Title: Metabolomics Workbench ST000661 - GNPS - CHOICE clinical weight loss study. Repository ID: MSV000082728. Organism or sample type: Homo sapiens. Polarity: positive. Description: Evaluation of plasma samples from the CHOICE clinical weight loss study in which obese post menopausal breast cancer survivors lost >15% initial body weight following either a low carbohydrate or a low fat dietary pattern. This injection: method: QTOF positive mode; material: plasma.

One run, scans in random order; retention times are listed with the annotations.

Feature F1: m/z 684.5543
small peaks (<15%): 343.784
mid-size peaks (15-50%): 311.238 [C22H31O+] 667.536 667.508 385.273 [C25H37O3+]
big peaks (>50%): 684.556 [C43H74NO5+ (precursor)] 339.290 [C21H39O3+] 649.524
-> DG 18:1_22:6, C43H70O5, [M+NH4]+; diacylglycerol by its class-specific fragments. RT 7.5 min.

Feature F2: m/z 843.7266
small peaks (<15%): 195.036 196.038
mid-size peaks (15-50%): 184.073 [C5H15NO4P+]
big peaks (>50%): 843.728 [C49H100N2O6P+ (precursor)]
-> Lipid: SM 44:1;O2 (C49H99N2O6P, [M+H]+). RT 8.6 min.

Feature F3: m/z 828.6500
small peaks (<15%): 648.629 [C42H82NO3+] 813.683 125.001 198.088 [C6H17NO4P+] 795.655 795.701 300.289 [C18H38NO2+] 264.268 [C18H34N+] 768.524 612.597
mid-size peaks (15-50%): 184.074 [C5H15NO4P+] 666.638 [C42H84NO4+]
big peaks (>50%): 828.662
-> Formula only (level 4): ion C47H91NO8P+; adduct uncertain. RT 7.6 min.

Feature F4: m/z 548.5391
small peaks (<15%): 282.276 254.243 264.287 252.269 [C17H34N+] 236.260 282.292 252.283
mid-size peaks (15-50%): 530.532 [C36H68NO+] 236.238 [C16H30N+]
big peaks (>50%): 548.540 [C36H70NO2+ (precursor)] 264.267 [C18H34N+]
-> The ion is C36H70NO2+. Class: Sphingolipids. Estimated probability 1.00. RT 7.5 min.

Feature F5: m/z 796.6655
small peaks (<15%): 264.270 [C18H34N+] 737.546 634.609 618.618 [C41H80NO2+] 604.598 794.088 655.598 602.547 370.364 745.495 737.448 736.556 613.549 252.267 250.254 [C17H32N+] 655.616
mid-size peaks (15-50%): 616.602 [C41H78NO2+] 184.074
big peaks (>50%): 796.660 [C47H90NO8+ (precursor)]
-> Lipid: HexCer 18:1;O2/23:1 (C47H89NO8, [M+H]+). RT 8.0 min.

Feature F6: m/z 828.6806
small peaks (<15%): 195.035 264.268 [C18H34N+] 687.641 [C42H88O4P+] 616.637 [C42H82NO+] 769.484 185.076
mid-size peaks (15-50%): 184.074 [C5H15NO4P+]
big peaks (>50%): 828.685 [C48H95NO7P+ (precursor)]
-> ether phosphatidylcholine; PC O-40:2; C48H94NO7P; [M+H]+. Sum composition; the individual chains are not resolved. RT 8.4 min.

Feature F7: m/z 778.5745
small peaks (<15%): 637.553 361.272 [C23H37O3+] 392.292 [C20H43NO4P+] 418.308 761.303 184.073 [C5H15NO4P+] 510.297 [C27H45NO6P+] 760.572 776.110 307.297
mid-size peaks (15-50%): 387.288 [C25H39O3+]
big peaks (>50%): 778.572 [C45H81NO7P+ (precursor)]
-> The ion is C45H81NO7P+. Class: Glycerophospholipids. Estimated probability 1.00. RT 7.4 min.

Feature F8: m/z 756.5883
small peaks (<15%): 615.566 339.290 [C21H39O3+] 184.073 [C5H15NO4P+] 335.330 [C23H43O+] 460.277
mid-size peaks (15-50%): 337.272 [C21H37O3+] 420.325 [C22H47NO4P+]
big peaks (>50%): 756.585 [C43H83NO7P+ (precursor)]
-> The ion is C43H83NO7P+. Class: Glycerophospholipids. Estimated probability 1.00. RT 7.8 min.

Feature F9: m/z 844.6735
small peaks (<15%): 834.678 786.604 [C44H85NO8P+] 682.668 [C43H88NO4+] 664.659 [C43H86NO3+] 837.690 185.075 659.593 195.035 826.691 842.004
mid-size peaks (15-50%): 184.073 [C5H15NO4P+]
big peaks (>50%): 844.679 [C48H95NO8P+ (precursor)]
-> Lipid: PC 40:1 (C48H94NO8P, [M+H]+). Only the total of carbons and double bonds is known. RT 8.4 min.

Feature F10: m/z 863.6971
small peaks (<15%): 680.639 837.680 184.075 [C12H10NO+] 860.959
mid-size peaks (15-50%): 804.623 [C46H88NNaO6P+]
big peaks (>50%): 863.693 [C49H97N2NaO6P+ (precursor)]
-> Ion C49H97N2NaO6P+, likely [M+Na]+ of C49H97N2O6P; structure open. Class: Sphingolipids. Estimated probability 0.94. RT 8.2 min.

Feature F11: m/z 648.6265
small peaks (<15%): 612.618 336.191
big peaks (>50%): 630.621 [C42H80NO2+] 264.268 [C18H34N+]
-> Ion C42H82NO3+, likely [M+H]+ of C42H81NO3; structure open. Class: Sphingolipids. Estimated probability 0.97. RT 7.9 min.

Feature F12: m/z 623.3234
small peaks (<15%): 215.143 511.203 [C27H24FN8O2+] 606.310 353.192 [C23H26FO2+] 259.072 271.208 [C16H28FO2+] 287.023 159.087 [C5H11N4O2+] 605.307 550.275 [C32H33FN7O+] 417.174 [C29H22FN2+] 297.122 606.328 503.291
mid-size peaks (15-50%): 567.260 [C31H32FN8O2+]
big peaks (>50%): 623.328 [C35H40FN8O2+ (precursor)]
-> Ion C35H40FN8O2+; neutral C35H39FN8O2, RDBE 20; structure open. RT 7.3 min.

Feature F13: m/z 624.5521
small peaks (<15%): 327.289 [C20H39O3+] 550.641 607.547 337.270
mid-size peaks (15-50%): 624.556 [C38H74NO5+ (precursor)] 325.273 [C20H37O3+] 607.525
big peaks (>50%): 589.520 [C38H69O4+] 339.289 [C21H39O3+]
-> Level 3: DG 17:1_18:1 | C38H70O5 | [M+NH4]+. RT 7.8 min.

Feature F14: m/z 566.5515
small peaks (<15%): 282.280 [C18H36NO+] 530.526 530.552
mid-size peaks (15-50%): 264.269 [C18H34N+] 566.553 [C36H72NO3+ (precursor)] 236.237 [C16H30N+]
big peaks (>50%): 548.536
-> Fragments are those of a ceramide. Mass fits Cer 36:1;O2, C36H71NO3, as [M+H]+. Sum composition; the individual chains are not resolved. RT 7.5 min.

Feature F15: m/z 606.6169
small peaks (<15%): 340.359 [C22H46NO+] 284.296 [C18H38NO+] 604.706
mid-size peaks (15-50%): 588.607 [C40H78NO+] 266.284 [C18H36N+]
big peaks (>50%): 606.617 [C40H80NO2+ (precursor)]
-> The ion is C40H80NO2+. Class: Sphingolipids. Estimated probability 1.00. RT 8.6 min.

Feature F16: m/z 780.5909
small peaks (<15%): 639.567 601.515 512.327 762.574 307.300 [C21H39O+] 778.128 184.073 [C5H15NO4P+]
mid-size peaks (15-50%): 389.306 [C25H41O3+] 392.292 [C20H43NO4P+]
big peaks (>50%): 780.589 [C45H83NO7P+ (precursor)]
-> The ion is C45H83NO7P+. Class: Glycerophospholipids. Estimated probability 1.00. RT 7.7 min.

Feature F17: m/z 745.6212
small peaks (<15%): 727.609 [C42H84N2O5P+] 236.237 [C16H30N+] 604.545 [C35H75NO4P+] 727.623 264.265
mid-size peaks (15-50%): 586.593 [C40H76NO+] 184.071
big peaks (>50%): 604.601 [C40H78NO2+]
-> The ion is C42H86N2O6P+. Class: Organic phosphoric acids and derivatives. Estimated probability 1.00. RT 7.8 min.

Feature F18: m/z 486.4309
small peaks (<15%): 429.373 [C29H49O2+]
mid-size peaks (15-50%): 165.104
big peaks (>50%): 165.091 [C10H13O2+] 486.429 [C32H56NO2+ (precursor)]
-> The ion is C32H56NO2+. Estimated probability 1.00. RT 7.6 min.

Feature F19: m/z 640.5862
small peaks (<15%): 341.305 [C21H41O3+] 195.037
mid-size peaks (15-50%): 640.591 [C39H78NO5+ (precursor)] 339.288 [C21H39O3+]
big peaks (>50%): 605.548 [C39H73O4+]
-> Ion C39H78NO5+, likely [M+NH4]+ of C39H74O5; structure open. Class: Glycerolipids. Estimated probability 0.99. RT 8.5 min.

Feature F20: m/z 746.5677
small peaks (<15%): 184.073 [C5H15NO4P+]
big peaks (>50%): 605.549 [C39H73O4+]
-> The ion is C41H81NO8P+. Class: Glycerophospholipids. Estimated probability 1.00. RT 7.4 min.

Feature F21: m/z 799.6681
small peaks (<15%): 781.657 [C46H90N2O5P+] 797.132 125.000 [C2H6O4P+]
big peaks (>50%): 799.668 [C46H92N2O6P+ (precursor)] 184.074 [C5H15NO4P+]
-> sphingomyelin; SM 41:2;O2; C46H91N2O6P; [M+H]+. RT 7.6 min.
